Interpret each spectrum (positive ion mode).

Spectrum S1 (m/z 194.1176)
62.0613 58
80.9771 56
91.1008 51
107.0491 445 C7H7O+
121.9443 57
135.0438 999 C8H7O2+
142.1715 50
194.1171 679 precursor
What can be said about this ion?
Ion formula C11H16NO2+; adduct and structure open. Estimated probability 0.99. Eluted at 9.4 min.

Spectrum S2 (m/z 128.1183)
82.0651 526 C5H8N+
83.0601 214 C4H7N2+
91.0160 53
99.0915 883 C5H11N2+
111.0916 616 C6H11N2+
118.0772 64
124.9234 63
128.1179 999 precursor
Which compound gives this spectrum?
Likely formula C6H13N3 ([M+H]+, ion C6H14N3+). Estimated probability 0.98. Eluted at 9.5 min.
Possible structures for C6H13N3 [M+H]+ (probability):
2-(1,4,5,6-tetrahydropyrimidin-2-yl)ethanamine, NCCC1=NCCCN1 0.31
other 0.69

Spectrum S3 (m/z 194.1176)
76.8961 47
107.0491 428 C7H7O+
135.0437 999 C8H7O2+
194.1171 755 precursor
Which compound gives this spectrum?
Ion formula C11H16NO2+; adduct and structure open. Estimated probability 0.99. Eluted at 9.5 min.

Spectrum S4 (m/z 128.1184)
63.0152 47
70.0650 51 C4H8N+
74.0897 52
82.0650 325 C5H8N+
83.0601 175 C4H7N2+
99.0916 854 C5H11N2+
111.0916 553 C6H11N2+
128.1180 999 precursor
Identity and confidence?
Likely formula C6H13N3 ([M+H]+, ion C6H14N3+). Estimated probability 0.98. Eluted at 9.6 min.
Possible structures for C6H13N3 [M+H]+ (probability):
2-(1,4,5,6-tetrahydropyrimidin-2-yl)ethanamine, NCCC1=NCCCN1 0.31
other 0.69

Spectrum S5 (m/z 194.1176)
63.9638 51
69.9552 57
79.0249 56
107.0490 576 C7H7O+
135.0437 999 C8H7O2+
177.1425 79
194.1170 717 precursor
Identity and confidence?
Ion formula C11H16NO2+; adduct and structure open. Estimated probability 1.00. Eluted at 9.6 min.

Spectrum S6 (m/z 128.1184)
68.0433 40
82.0651 248 C5H8N+
83.0602 144 C4H7N2+
99.0915 996 C5H11N2+
103.9234 43
111.0916 601 C6H11N2+
128.1179 999 precursor
Annotation?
Likely formula C6H13N3 ([M+H]+, ion C6H14N3+). Estimated probability 0.98. Eluted at 9.6 min.
Possible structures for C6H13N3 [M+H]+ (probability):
2-(1,4,5,6-tetrahydropyrimidin-2-yl)ethanamine, NCCC1=NCCCN1 0.31
other 0.69

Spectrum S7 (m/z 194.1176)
53.0030 61 C3HO+
78.0814 64
80.9284 53
107.0490 536 C7H7O+
135.0438 999 C8H7O2+
194.1170 605 precursor
Annotation?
Ion formula C11H16NO2+; adduct and structure open. Estimated probability 0.99. Eluted at 9.6 min.

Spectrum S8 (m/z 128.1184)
65.9627 43
82.0650 312 C5H8N+
83.0601 56 C4H7N2+
92.8917 42
99.0915 887 C5H11N2+
99.9183 48
111.0915 566 C6H11N2+
112.0960 40
128.1180 999 precursor
Which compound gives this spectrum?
Likely formula C6H13N3 ([M+H]+, ion C6H14N3+). Estimated probability 0.98. Eluted at 9.7 min.
Possible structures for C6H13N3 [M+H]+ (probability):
2-(1,4,5,6-tetrahydropyrimidin-2-yl)ethanamine, NCCC1=NCCCN1 0.31
other 0.69

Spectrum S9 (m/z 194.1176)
63.0765 54
107.0490 482 C7H7O+
116.1475 52
135.0437 999 C8H7O2+
169.1295 55
194.1169 620 precursor
What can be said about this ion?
Ion formula C11H16NO2+; adduct and structure open. Estimated probability 0.99. Eluted at 9.7 min.

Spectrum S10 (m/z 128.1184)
82.0650 220 C5H8N+
83.0601 72 C4H7N2+
99.0916 978 C5H11N2+
107.0682 38
111.0916 572 C6H11N2+
128.1180 999 precursor
Identity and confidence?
Likely formula C6H13N3 ([M+H]+, ion C6H14N3+). Estimated probability 0.98. Eluted at 9.8 min.
Possible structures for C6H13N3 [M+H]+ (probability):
2-(1,4,5,6-tetrahydropyrimidin-2-yl)ethanamine, NCCC1=NCCCN1 0.31
other 0.69

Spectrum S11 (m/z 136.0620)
92.0240 47 C4H2N3+
119.0350 237 C5H3N4+
136.0615 999 precursor
Annotation?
Ion formula C5H6N5+; adduct and structure open. Estimated probability 1.00. Eluted at 9.8 min.

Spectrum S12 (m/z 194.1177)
78.9272 56
92.8902 52
100.1181 53
107.0490 412 C7H7O+
135.0439 999 C8H7O2+
166.9374 56
194.1172 597 precursor
Annotation?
Ion formula C11H16NO2+; adduct and structure open. Estimated probability 0.99. Eluted at 9.8 min.

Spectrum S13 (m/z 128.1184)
82.0649 154 C5H8N+
83.0602 102 C4H7N2+
90.9329 44
91.0794 39
99.0916 938 C5H11N2+
111.0916 582 C6H11N2+
128.1181 999 precursor
What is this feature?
Likely formula C6H13N3 ([M+H]+, ion C6H14N3+). Estimated probability 0.98. Eluted at 9.9 min.
Possible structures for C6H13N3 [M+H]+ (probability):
2-(1,4,5,6-tetrahydropyrimidin-2-yl)ethanamine, NCCC1=NCCCN1 0.31
other 0.69

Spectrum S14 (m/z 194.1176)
103.1384 50
107.0489 457 C7H7O+
135.0439 999 C8H7O2+
194.1170 832 precursor
Which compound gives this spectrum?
Ion formula C11H16NO2+; adduct and structure open. Estimated probability 0.99. Eluted at 9.9 min.

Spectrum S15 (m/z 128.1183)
82.0651 255 C5H8N+
99.0915 948 C5H11N2+
111.0915 489 C6H11N2+
128.1180 999 precursor
What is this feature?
Likely formula C6H13N3 ([M+H]+, ion C6H14N3+). Estimated probability 0.98. Eluted at 10.0 min.
Possible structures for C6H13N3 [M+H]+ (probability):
2-(1,4,5,6-tetrahydropyrimidin-2-yl)ethanamine, NCCC1=NCCCN1 0.31
other 0.69

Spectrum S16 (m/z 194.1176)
107.0491 508 C7H7O+
135.0438 999 C8H7O2+
174.9906 62
194.1170 603 precursor
Best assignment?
Ion formula C11H16NO2+; adduct and structure open. Estimated probability 0.99. Eluted at 10.0 min.

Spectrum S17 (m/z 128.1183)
68.0657 54
70.0650 57 C4H8N+
82.0650 247 C5H8N+
83.0601 105 C4H7N2+
86.1227 51
99.0916 994 C5H11N2+
111.0915 589 C6H11N2+
128.1179 999 precursor
What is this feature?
Likely formula C6H13N3 ([M+H]+, ion C6H14N3+). Estimated probability 0.98. Eluted at 10.1 min.
Possible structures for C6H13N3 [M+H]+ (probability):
2-(1,4,5,6-tetrahydropyrimidin-2-yl)ethanamine, NCCC1=NCCCN1 0.31
other 0.69

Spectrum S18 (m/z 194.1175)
50.0452 50
65.0864 54
74.0014 52
76.9602 48
107.0490 444 C7H7O+
133.1718 76
135.0437 999 C8H7O2+
194.1170 676 precursor
What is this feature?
Ion formula C11H16NO2+; adduct and structure open. Estimated probability 0.98. Eluted at 10.1 min.

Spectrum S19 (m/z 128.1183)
51.9928 55
56.9385 59
57.0829 57
70.0650 72 C4H8N+
71.0848 63 C5H11+
77.0592 52
82.0649 250 C5H8N+
83.0602 137 C4H7N2+
83.9838 60
99.0915 999 C5H11N2+
111.0915 568 C6H11N2+
128.1180 964 precursor
Best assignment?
Likely formula C6H13N3 ([M+H]+, ion C6H14N3+). Estimated probability 0.97. Eluted at 10.2 min.
Possible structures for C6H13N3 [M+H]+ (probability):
2-(1,4,5,6-tetrahydropyrimidin-2-yl)ethanamine, NCCC1=NCCCN1 0.31
other 0.69

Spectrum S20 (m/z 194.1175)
55.9170 47
67.9033 44
106.8833 54
107.0490 485 C7H7O+
111.0790 45
135.0437 999 C8H7O2+
169.8588 46
194.1171 674 precursor
What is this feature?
Ion formula C11H16NO2+; adduct and structure open. Estimated probability 0.99. Eluted at 10.2 min.

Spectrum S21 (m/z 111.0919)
70.0651 224 C4H8N+
77.9885 38
79.0658 37
83.0602 54 C4H7N2+
111.0915 999 precursor
Which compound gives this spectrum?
Ion formula C6H11N2+; adduct and structure open. Estimated probability 0.99. Eluted at 10.3 min.

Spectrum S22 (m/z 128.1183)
51.0712 57
53.8983 55
65.0174 57
70.0649 84 C4H8N+
82.0649 262 C5H8N+
83.0601 82 C4H7N2+
99.0915 775 C5H11N2+
111.0915 501 C6H11N2+
128.1179 999 precursor
Best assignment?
Likely formula C6H13N3 ([M+H]+, ion C6H14N3+). Estimated probability 0.98. Eluted at 10.3 min.
Possible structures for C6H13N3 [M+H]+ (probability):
2-(1,4,5,6-tetrahydropyrimidin-2-yl)ethanamine, NCCC1=NCCCN1 0.31
other 0.69

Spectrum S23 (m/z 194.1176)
91.9241 54
107.0490 538 C7H7O+
135.0438 999 C8H7O2+
194.1169 697 precursor
What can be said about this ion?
Ion formula C11H16NO2+; adduct and structure open. Estimated probability 0.99. Eluted at 10.3 min.

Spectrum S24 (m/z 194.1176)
52.9431 49
102.0079 58
107.0489 502 C7H7O+
135.0438 999 C8H7O2+
194.1170 611 precursor
Annotation?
Ion formula C11H16NO2+; adduct and structure open. Estimated probability 0.99. Eluted at 10.3 min.

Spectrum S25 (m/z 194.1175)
107.0490 536 C7H7O+
135.0437 999 C8H7O2+
150.1988 56
194.1169 741 precursor
Which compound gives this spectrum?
Ion formula C11H16NO2+; adduct and structure open. Estimated probability 0.99. Eluted at 10.4 min.

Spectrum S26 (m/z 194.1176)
53.9226 52
88.8619 54
92.9729 52
102.0543 65 C4H8NO2+
107.0490 406 C7H7O+
135.0438 999 C8H7O2+
194.1170 790 precursor
Annotation?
Ion formula C11H16NO2+; adduct and structure open. Estimated probability 0.98. Eluted at 10.5 min.

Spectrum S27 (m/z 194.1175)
88.8605 56
107.0490 537 C7H7O+
107.8699 60
135.0438 999 C8H7O2+
180.0367 52
194.1169 625 precursor
Best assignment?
Ion formula C11H16NO2+; adduct and structure open. Estimated probability 0.99. Eluted at 10.6 min.

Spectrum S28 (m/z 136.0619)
82.8855 51
92.0241 90 C4H2N3+
119.0349 223 C5H3N4+
136.0615 999 precursor
What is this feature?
Ion formula C5H6N5+; adduct and structure open. Estimated probability 1.00. Eluted at 10.6 min.

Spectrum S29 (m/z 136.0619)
85.8813 40
94.0396 99 C4H4N3+
96.0681 47
110.1176 37
119.0351 232 C5H3N4+
136.0614 999 precursor
What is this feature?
Ion formula C5H6N5+; adduct and structure open. Likely class: Imidazopyrimidines. Estimated probability 1.00. Eluted at 10.8 min.

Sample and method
MS platform: Thermo Fusion
Material: metabolite standards
Method: positive ion mode
Run type: standard
Project: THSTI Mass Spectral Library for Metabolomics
